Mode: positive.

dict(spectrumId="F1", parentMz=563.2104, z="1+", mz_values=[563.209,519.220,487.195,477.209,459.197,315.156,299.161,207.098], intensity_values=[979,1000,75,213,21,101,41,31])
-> C26H36NaO12+; most likely C26H36O12 as [M+Na]+. No structure assigned. Observed at 362 s.
Annotated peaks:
315.156 C17H24NaO4+
477.209 C23H34NaO9+ (loss of C3H2O3)
487.195 C24H32NaO9+ (loss of C2H4O3)
519.220 C25H36NaO10+ (loss of CO2)
563.209 C26H36NaO12+ precursor

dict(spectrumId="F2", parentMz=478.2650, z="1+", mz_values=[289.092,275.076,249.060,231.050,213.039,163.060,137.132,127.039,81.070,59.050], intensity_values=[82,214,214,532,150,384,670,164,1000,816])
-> C22H40NO10+; most likely C22H36O10 as [M+NH4]+. No structure assigned. Class: Prenol lipids. Observed at 382 s.
Annotated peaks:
59.050 C3H7O+
81.070 C6H9+
127.039 C6H7O3+
137.132 C10H17+
163.060 C6H11O5+
213.039 C9H9O6+
231.050 C9H11O7+
249.060 C9H13O8+
275.076 C11H15O8+
289.092 C12H17O8+

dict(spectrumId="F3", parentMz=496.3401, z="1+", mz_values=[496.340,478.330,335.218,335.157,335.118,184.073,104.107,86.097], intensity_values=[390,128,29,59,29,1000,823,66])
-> [M+H]+ of LPC 16:0, C24H50NO7P (rule-based lipid annotation). The spectrum gives chain length, not branching or attachment site. Observed at 377 s.
Annotated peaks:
86.097 C5H12N+
104.107 C5H14NO+
184.073 C5H15NO4P+
478.330 C24H49NO6P+ (loss of H2O)
496.340 C24H51NO7P+ precursor

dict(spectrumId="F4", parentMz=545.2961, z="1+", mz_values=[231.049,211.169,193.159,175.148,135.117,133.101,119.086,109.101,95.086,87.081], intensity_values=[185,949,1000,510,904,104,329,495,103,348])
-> Composition C27H45O11+; not identified further. Class: Fatty Acyls. Observed at 372 s.
Annotated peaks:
87.081 C5H11O+
95.086 C7H11+
109.101 C8H13+
119.086 C9H11+
133.101 C10H13+
135.117 C10H15+
175.148 C13H19+
193.159 C13H21O+
211.169 C13H23O2+
231.049 C9H11O7+

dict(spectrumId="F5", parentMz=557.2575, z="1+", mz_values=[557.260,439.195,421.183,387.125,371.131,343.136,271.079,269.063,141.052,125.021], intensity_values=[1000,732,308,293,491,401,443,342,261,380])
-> C25H42NaO12+; most likely C25H42O12 as [M+Na]+. No structure assigned. Observed at 373 s.
Annotated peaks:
125.021 C4H6NaO3+
141.052 C5H10NaO3+
269.063 C10H14NaO7+
271.079 C10H16NaO7+
343.136 C14H24NaO8+
371.131 C15H24NaO9+
387.125 C15H24NaO10+
421.183 C20H30NaO8+
439.195 C20H32NaO9+
557.260 C25H42NaO12+ precursor

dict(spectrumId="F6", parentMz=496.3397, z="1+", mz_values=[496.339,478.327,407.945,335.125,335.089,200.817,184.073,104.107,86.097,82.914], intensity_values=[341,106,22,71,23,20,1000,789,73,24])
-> LPC 16:0, C24H50NO7P, [M+H]+; lysophosphatidylcholine by its class-specific fragments. The spectrum gives chain length, not branching or attachment site. Observed at 373 s.
Annotated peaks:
86.097 C5H12N+
104.107 C5H14NO+
184.073 C5H15NO4P+
496.339 C24H51NO7P+ precursor

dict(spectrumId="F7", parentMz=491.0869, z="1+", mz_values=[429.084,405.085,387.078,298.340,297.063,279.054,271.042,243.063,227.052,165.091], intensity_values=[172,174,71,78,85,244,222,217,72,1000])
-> Unknown. Observed at 365 s.

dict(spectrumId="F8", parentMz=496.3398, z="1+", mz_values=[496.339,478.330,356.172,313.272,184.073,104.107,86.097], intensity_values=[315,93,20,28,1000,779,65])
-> LPC 16:0, C24H50NO7P, [M+H]+; lysophosphatidylcholine by its class-specific fragments. Branching and the place of the chain on the backbone are not determined. Observed at 375 s.
Annotated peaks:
86.097 C5H12N+
104.107 C5H14NO+
184.073 C5H15NO4P+
478.330 C24H49NO6P+ (loss of H2O)
496.339 C24H51NO7P+ precursor

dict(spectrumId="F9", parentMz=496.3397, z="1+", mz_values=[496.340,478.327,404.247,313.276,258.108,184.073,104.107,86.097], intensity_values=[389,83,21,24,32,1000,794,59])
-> Fragments are those of a lysophosphatidylcholine. Mass fits LPC 16:0, C24H50NO7P, as [M+H]+. Branching and the place of the chain on the backbone are not determined. Observed at 380 s.
Annotated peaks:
86.097 C5H12N+
104.107 C5H14NO+
184.073 C5H15NO4P+
496.340 C24H51NO7P+ precursor

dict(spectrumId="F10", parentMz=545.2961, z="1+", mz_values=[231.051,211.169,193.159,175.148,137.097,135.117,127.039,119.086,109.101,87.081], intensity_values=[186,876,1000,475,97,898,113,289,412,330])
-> Composition C27H45O11+; not identified further. Class: Fatty Acyls. Observed at 368 s.
Annotated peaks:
87.081 C5H11O+
109.101 C8H13+
119.086 C9H11+
127.039 C6H7O3+
135.117 C10H15+
137.097 C9H13O+
175.148 C13H19+
193.159 C13H21O+
211.169 C13H23O2+
231.051 C9H11O7+

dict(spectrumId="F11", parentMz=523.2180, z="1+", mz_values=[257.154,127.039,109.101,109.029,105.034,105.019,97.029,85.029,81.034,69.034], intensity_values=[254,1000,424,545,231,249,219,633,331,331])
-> Composition C26H35O11+; not identified further. Observed at 363 s.
Annotated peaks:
69.034 C4H5O+
81.034 C5H5O+
85.029 C4H5O2+
97.029 C5H5O2+
105.019 C3H5O4+
105.034 C7H5O+
109.029 C6H5O2+
109.101 C8H13+
127.039 C6H7O3+
257.154 C17H21O2+

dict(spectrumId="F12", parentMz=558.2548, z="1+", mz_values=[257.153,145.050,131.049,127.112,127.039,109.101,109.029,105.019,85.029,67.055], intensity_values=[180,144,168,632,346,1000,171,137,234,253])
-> C26H40NO12+; most likely C26H36O12 as [M+NH4]+. No structure assigned. Observed at 361 s.
Annotated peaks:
67.055 C5H7+
85.029 C4H5O2+
105.019 C3H5O4+
109.029 C6H5O2+
109.101 C8H13+
127.039 C6H7O3+
127.112 C8H15O+
131.049 C9H7O+
145.050 C6H9O4+

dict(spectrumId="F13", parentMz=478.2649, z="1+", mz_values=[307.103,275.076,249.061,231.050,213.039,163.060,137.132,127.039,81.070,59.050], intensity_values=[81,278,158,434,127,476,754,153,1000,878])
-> C22H40NO10+; most likely C22H36O10 as [M+NH4]+. No structure assigned. Class: Prenol lipids. Observed at 381 s.
Annotated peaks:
59.050 C3H7O+
81.070 C6H9+
127.039 C6H7O3+
137.132 C10H17+
163.060 C6H11O5+
213.039 C9H9O6+
231.050 C9H11O7+
249.061 C9H13O8+
275.076 C11H15O8+
307.103 C12H19O9+

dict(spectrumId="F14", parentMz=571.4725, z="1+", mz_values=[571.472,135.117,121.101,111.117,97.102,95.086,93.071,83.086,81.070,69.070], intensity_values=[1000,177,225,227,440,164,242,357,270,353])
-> Composition C37H63O4+; not identified further. Class: Glycerolipids. Observed at 370 s.
Annotated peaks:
69.070 C5H9+
81.070 C6H9+
83.086 C6H11+
93.071 C7H9+
95.086 C7H11+
97.102 C7H13+
111.117 C8H15+
121.101 C9H13+
135.117 C10H15+
571.472 C37H63O4+ precursor

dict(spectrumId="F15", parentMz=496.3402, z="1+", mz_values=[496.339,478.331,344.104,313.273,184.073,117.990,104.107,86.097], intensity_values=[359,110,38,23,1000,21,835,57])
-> Fragments are those of a lysophosphatidylcholine. Mass fits LPC 16:0, C24H50NO7P, as [M+H]+. The spectrum gives chain length, not branching or attachment site. Observed at 371 s.
Annotated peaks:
86.097 C5H12N+
104.107 C5H14NO+
184.073 C5H15NO4P+
478.331 C24H49NO6P+ (loss of H2O)
496.339 C24H51NO7P+ precursor

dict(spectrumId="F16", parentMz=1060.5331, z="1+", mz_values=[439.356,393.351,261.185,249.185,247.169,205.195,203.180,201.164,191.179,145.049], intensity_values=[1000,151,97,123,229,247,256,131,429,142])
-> C51H82NO22+; most likely C51H78O22 as [M+NH4]+. No structure assigned. Class: Prenol lipids. Observed at 373 s.
Annotated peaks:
145.049 C6H9O4+
191.179 C14H23+
201.164 C15H21+
203.180 C15H23+
205.195 C15H25+
247.169 C16H23O2+
249.185 C16H25O2+
261.185 C17H25O2+
393.351 C29H45+
439.356 C30H47O2+

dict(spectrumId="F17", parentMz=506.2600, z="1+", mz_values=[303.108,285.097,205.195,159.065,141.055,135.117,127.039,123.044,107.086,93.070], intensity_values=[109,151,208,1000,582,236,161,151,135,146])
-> C23H40NO11+; most likely C23H36O11 as [M+NH4]+. No structure assigned. Observed at 362 s.
Annotated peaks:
93.070 C7H9+
107.086 C8H11+
123.044 C7H7O2+
127.039 C6H7O3+
135.117 C10H15+
141.055 C7H9O3+
159.065 C7H11O4+
205.195 C15H25+
285.097 C13H17O7+
303.108 C13H19O8+

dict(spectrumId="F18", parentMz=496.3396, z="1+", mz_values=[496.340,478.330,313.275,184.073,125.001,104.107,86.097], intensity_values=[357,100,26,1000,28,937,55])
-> Lipid: LPC 16:0 (C24H50NO7P, [M+H]+). The spectrum gives chain length, not branching or attachment site. Observed at 381 s.
Annotated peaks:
86.097 C5H12N+
104.107 C5H14NO+
184.073 C5H15NO4P+
478.330 C24H49NO6P+ (loss of H2O)
496.340 C24H51NO7P+ precursor

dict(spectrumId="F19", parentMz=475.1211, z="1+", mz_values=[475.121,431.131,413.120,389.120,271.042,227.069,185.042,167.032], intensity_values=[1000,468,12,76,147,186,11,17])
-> C21H24NaO11+; most likely C21H24O11 as [M+Na]+. No structure assigned. Observed at 364 s.
Annotated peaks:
227.069 C12H12NaO3+
271.042 C9H12NaO8+
389.120 C18H22NaO8+ (loss of C3H2O3)
431.131 C20H24NaO9+ (loss of CO2)
475.121 C21H24NaO11+ precursor
Candidates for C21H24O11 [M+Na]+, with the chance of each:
7-Hydroxybutylidenephthalide 7-(6-malonylglucoside), CCCC=C1OC(=O)c2c(OC3OC(COC(=O)CC(=O)O)C(O)C(O)C3O)cccc21: 30%
CCCc1cc(=O)oc2cc(OC3OC(COC(=O)CC(=O)O)C(O)C(O)C3O)ccc12 (in silico): 3%
CCc1cc(=O)oc2cc(C)cc(OC3OC(COC(=O)CC(=O)O)C(O)C(O)C3O)c12 (in silico): 3%
none of these: 64%

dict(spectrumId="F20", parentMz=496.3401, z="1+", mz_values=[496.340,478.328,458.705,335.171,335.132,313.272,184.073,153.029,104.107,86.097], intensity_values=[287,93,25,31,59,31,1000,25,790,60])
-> Lipid: LPC 16:0 (C24H50NO7P, [M+H]+). Observed at 370 s.
Annotated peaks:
86.097 C5H12N+
104.107 C5H14NO+
184.073 C5H15NO4P+
478.328 C24H49NO6P+ (loss of H2O)
496.340 C24H51NO7P+ precursor

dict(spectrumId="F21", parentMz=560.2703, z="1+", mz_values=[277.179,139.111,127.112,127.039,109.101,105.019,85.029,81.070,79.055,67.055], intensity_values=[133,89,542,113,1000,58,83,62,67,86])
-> C26H42NO12+; most likely C26H38O12 as [M+NH4]+. No structure assigned. Observed at 366 s.
Annotated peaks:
67.055 C5H7+
79.055 C6H7+
81.070 C6H9+
85.029 C4H5O2+
105.019 C3H5O4+
109.101 C8H13+
127.039 C6H7O3+
127.112 C8H15O+
139.111 C9H15O+
277.179 C17H25O3+

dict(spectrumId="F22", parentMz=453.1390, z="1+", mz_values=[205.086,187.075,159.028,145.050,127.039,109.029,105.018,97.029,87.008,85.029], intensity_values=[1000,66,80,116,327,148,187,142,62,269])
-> Composition C21H25O11+; not identified further. Observed at 365 s.
Annotated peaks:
85.029 C4H5O2+
87.008 C3H3O3+
97.029 C5H5O2+
105.018 C3H5O4+
109.029 C6H5O2+
127.039 C6H7O3+
145.050 C6H9O4+
159.028 C6H7O5+
187.075 C12H11O2+
205.086 C12H13O3+

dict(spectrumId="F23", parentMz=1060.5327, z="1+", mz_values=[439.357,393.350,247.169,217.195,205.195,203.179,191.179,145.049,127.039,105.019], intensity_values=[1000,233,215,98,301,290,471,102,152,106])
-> C51H82NO22+; most likely C51H78O22 as [M+NH4]+. No structure assigned. Class: Prenol lipids. Observed at 366 s.
Annotated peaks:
105.019 C3H5O4+
127.039 C6H7O3+
145.049 C6H9O4+
191.179 C14H23+
203.179 C15H23+
205.195 C15H25+
217.195 C16H25+
247.169 C16H23O2+
439.357 C30H47O2+

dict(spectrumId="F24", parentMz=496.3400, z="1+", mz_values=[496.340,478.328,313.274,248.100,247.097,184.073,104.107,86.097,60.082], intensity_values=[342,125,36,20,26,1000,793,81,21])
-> Level 3: LPC 16:0 | C24H50NO7P | [M+H]+. Branching and the place of the chain on the backbone are not determined. Observed at 368 s.
Annotated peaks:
86.097 C5H12N+
104.107 C5H14NO+
184.073 C5H15NO4P+
496.340 C24H51NO7P+ precursor

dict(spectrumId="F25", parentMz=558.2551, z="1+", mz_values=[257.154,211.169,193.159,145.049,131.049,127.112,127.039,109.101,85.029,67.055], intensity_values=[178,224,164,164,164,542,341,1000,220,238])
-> C26H40NO12+; most likely C26H36O12 as [M+NH4]+. No structure assigned. Observed at 363 s.
Annotated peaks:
67.055 C5H7+
85.029 C4H5O2+
109.101 C8H13+
127.039 C6H7O3+
127.112 C8H15O+
131.049 C9H7O+
145.049 C6H9O4+
193.159 C13H21O+
257.154 C17H21O2+

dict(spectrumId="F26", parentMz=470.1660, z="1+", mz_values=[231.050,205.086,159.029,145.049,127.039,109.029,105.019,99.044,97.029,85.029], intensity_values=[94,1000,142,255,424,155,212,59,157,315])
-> C21H28NO11+; most likely C21H24O11 as [M+NH4]+. No structure assigned. Observed at 365 s.
Annotated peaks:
85.029 C4H5O2+
97.029 C5H5O2+
99.044 C5H7O2+
105.019 C3H5O4+
109.029 C6H5O2+
127.039 C6H7O3+
145.049 C6H9O4+
159.029 C6H7O5+
205.086 C12H13O3+
231.050 C9H11O7+
Candidates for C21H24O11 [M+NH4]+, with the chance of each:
7-Hydroxybutylidenephthalide 7-(6-malonylglucoside), CCCC=C1OC(=O)c2c(OC3OC(COC(=O)CC(=O)O)C(O)C(O)C3O)cccc21: 34%
none of these: 66%

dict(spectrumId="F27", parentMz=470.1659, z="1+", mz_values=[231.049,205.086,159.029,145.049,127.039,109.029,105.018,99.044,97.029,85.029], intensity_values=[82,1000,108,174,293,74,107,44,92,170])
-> C21H28NO11+; most likely C21H24O11 as [M+NH4]+. No structure assigned. Observed at 366 s.
Annotated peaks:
85.029 C4H5O2+
97.029 C5H5O2+
99.044 C5H7O2+
105.018 C3H5O4+
109.029 C6H5O2+
127.039 C6H7O3+
145.049 C6H9O4+
159.029 C6H7O5+
205.086 C12H13O3+
Candidates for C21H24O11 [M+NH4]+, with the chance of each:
7-Hydroxybutylidenephthalide 7-(6-malonylglucoside), CCCC=C1OC(=O)c2c(OC3OC(COC(=O)CC(=O)O)C(O)C(O)C3O)cccc21: 34%
none of these: 66%

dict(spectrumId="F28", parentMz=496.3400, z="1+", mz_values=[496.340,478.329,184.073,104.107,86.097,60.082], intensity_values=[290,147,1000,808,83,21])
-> Fragments are those of a lysophosphatidylcholine. Mass fits LPC 16:0, C24H50NO7P, as [M+H]+. Branching and the place of the chain on the backbone are not determined. Observed at 378 s.
Annotated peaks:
86.097 C5H12N+
104.107 C5H14NO+
184.073 C5H15NO4P+
478.329 C24H49NO6P+ (loss of H2O)
496.340 C24H51NO7P+ precursor

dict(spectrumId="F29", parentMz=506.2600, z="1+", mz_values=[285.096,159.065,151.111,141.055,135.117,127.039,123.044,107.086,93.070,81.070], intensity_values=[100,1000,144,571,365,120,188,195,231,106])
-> C23H40NO11+; most likely C23H36O11 as [M+NH4]+. No structure assigned. Observed at 361 s.
Annotated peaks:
81.070 C6H9+
93.070 C7H9+
107.086 C8H11+
123.044 C7H7O2+
127.039 C6H7O3+
135.117 C10H15+
141.055 C7H9O3+
151.111 C10H15O+
159.065 C7H11O4+

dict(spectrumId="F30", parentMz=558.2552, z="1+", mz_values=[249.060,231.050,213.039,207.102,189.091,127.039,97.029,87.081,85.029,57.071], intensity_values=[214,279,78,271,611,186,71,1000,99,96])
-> C26H40NO12+; most likely C26H36O12 as [M+NH4]+. No structure assigned. Observed at 380 s.
Annotated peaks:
57.071 C4H9+
85.029 C4H5O2+
87.081 C5H11O+
97.029 C5H5O2+
127.039 C6H7O3+
189.091 C12H13O2+
207.102 C12H15O3+
213.039 C9H9O6+
231.050 C9H11O7+

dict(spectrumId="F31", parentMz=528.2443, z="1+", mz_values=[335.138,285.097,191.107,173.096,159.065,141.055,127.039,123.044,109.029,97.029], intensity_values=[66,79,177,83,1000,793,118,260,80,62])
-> C25H38NO11+; most likely C25H34O11 as [M+NH4]+. No structure assigned. Observed at 378 s.
Annotated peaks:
97.029 C5H5O2+
109.029 C6H5O2+
123.044 C7H7O2+
127.039 C6H7O3+
141.055 C7H9O3+
159.065 C7H11O4+
173.096 C12H13O+
191.107 C12H15O2+
285.097 C13H17O7+

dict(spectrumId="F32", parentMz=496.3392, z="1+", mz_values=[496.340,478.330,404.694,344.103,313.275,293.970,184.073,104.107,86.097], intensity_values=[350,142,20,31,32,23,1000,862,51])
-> Fragments are those of a lysophosphatidylcholine. Mass fits LPC 16:0, C24H50NO7P, as [M+H]+. Observed at 372 s.
Annotated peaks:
86.097 C5H12N+
104.107 C5H14NO+
184.073 C5H15NO4P+
478.330 C24H49NO6P+ (loss of H2O)
496.340 C24H51NO7P+ precursor

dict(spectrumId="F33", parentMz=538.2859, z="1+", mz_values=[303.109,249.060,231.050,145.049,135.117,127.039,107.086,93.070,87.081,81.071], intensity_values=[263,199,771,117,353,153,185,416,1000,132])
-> C24H44NO12+; most likely C24H40O12 as [M+NH4]+. No structure assigned. Observed at 362 s.
Annotated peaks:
81.071 C6H9+
87.081 C5H11O+
93.070 C7H9+
107.086 C8H11+
127.039 C6H7O3+
135.117 C10H15+
145.049 C6H9O4+
231.050 C9H11O7+
249.060 C9H13O8+
303.109 C13H19O8+

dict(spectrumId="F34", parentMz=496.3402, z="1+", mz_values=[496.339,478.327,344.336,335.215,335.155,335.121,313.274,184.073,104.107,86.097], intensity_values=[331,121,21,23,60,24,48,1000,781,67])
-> lysophosphatidylcholine; LPC 16:0; C24H50NO7P; [M+H]+. Branching and the place of the chain on the backbone are not determined. Observed at 376 s.
Annotated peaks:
86.097 C5H12N+
104.107 C5H14NO+
184.073 C5H15NO4P+
313.274 C19H37O3+
496.339 C24H51NO7P+ precursor

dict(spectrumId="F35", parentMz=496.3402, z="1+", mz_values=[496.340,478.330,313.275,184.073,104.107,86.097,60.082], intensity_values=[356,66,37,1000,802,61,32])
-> Level 3: LPC 16:0 | C24H50NO7P | [M+H]+. Observed at 374 s.
Annotated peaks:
86.097 C5H12N+
104.107 C5H14NO+
184.073 C5H15NO4P+
478.330 C24H49NO6P+ (loss of H2O)
496.340 C24H51NO7P+ precursor

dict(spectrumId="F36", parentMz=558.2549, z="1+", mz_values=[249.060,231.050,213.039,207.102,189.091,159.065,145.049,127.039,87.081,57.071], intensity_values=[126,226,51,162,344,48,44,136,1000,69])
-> C26H40NO12+; most likely C26H36O12 as [M+NH4]+. No structure assigned. Observed at 381 s.
Annotated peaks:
57.071 C4H9+
87.081 C5H11O+
127.039 C6H7O3+
145.049 C6H9O4+
159.065 C7H11O4+
189.091 C12H13O2+
207.102 C12H15O3+
213.039 C9H9O6+
231.050 C9H11O7+
249.060 C9H13O8+

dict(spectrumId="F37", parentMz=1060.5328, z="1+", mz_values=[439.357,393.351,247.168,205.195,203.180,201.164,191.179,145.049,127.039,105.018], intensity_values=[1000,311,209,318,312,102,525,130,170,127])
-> C51H82NO22+; most likely C51H78O22 as [M+NH4]+. No structure assigned. Class: Prenol lipids. Observed at 368 s.
Annotated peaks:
105.018 C3H5O4+
127.039 C6H7O3+
145.049 C6H9O4+
191.179 C14H23+
201.164 C15H21+
203.180 C15H23+
205.195 C15H25+
393.351 C29H45+
439.357 C30H47O2+

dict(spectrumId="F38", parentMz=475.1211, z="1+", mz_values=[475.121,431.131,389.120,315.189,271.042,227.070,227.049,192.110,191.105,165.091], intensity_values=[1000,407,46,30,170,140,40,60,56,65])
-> C21H24NaO11+; most likely C21H24O11 as [M+Na]+. No structure assigned. Observed at 366 s.
Annotated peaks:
165.091 C10H13O2+
191.105 C10H16NaO2+
227.070 C14H11O3+
271.042 C9H12NaO8+
389.120 C18H22NaO8+ (loss of C3H2O3)
431.131 C20H24NaO9+ (loss of CO2)
475.121 C21H24NaO11+ precursor
Candidates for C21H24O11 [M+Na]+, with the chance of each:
7-Hydroxybutylidenephthalide 7-(6-malonylglucoside), CCCC=C1OC(=O)c2c(OC3OC(COC(=O)CC(=O)O)C(O)C(O)C3O)cccc21: 30%
CCCc1cc(=O)oc2cc(OC3OC(COC(=O)CC(=O)O)C(O)C(O)C3O)ccc12 (in silico): 3%
CCc1cc(=O)oc2cc(C)cc(OC3OC(COC(=O)CC(=O)O)C(O)C(O)C3O)c12 (in silico): 3%
none of these: 64%

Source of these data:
Species: Levisticum officinale
Instrument: Orbitrap Fusion
Study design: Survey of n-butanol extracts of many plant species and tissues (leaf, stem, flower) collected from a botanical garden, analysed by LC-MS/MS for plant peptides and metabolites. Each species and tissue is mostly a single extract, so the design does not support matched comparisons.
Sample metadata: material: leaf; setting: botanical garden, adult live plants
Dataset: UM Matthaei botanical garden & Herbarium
